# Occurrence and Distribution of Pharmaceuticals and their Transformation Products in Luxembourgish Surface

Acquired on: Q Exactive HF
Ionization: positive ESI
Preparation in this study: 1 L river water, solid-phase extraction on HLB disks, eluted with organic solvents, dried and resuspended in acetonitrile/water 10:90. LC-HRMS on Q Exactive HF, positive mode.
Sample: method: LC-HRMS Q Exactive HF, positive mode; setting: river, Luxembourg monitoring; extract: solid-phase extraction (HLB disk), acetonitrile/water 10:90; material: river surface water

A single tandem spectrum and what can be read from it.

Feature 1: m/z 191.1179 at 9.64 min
61.0109 ... 2; 82.0527 ... 1; 91.0542 ... 1 = C7H7+; 116.9665 ... 1; 120.0450 ... 1 = C7H6NO+ loss of C4H9N; 130.9821 ... 3; 135.1169 ... 1 = C10H15+ loss of CN2O; 145.1014 ... 1; 146.0603 ... 1 = C9H8NO+ loss of C2H7N; 158.0729 ... 1; 162.0552 ... 2; 173.1077 ... 11 = C11H13N2+ loss of H2O; 176.9700 ... 2; 191.1182 ... 100 = C11H15N2O+ precursor
What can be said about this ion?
Ion C11H15N2O+, likely [M+H]+ of C11H14N2O; structure open.
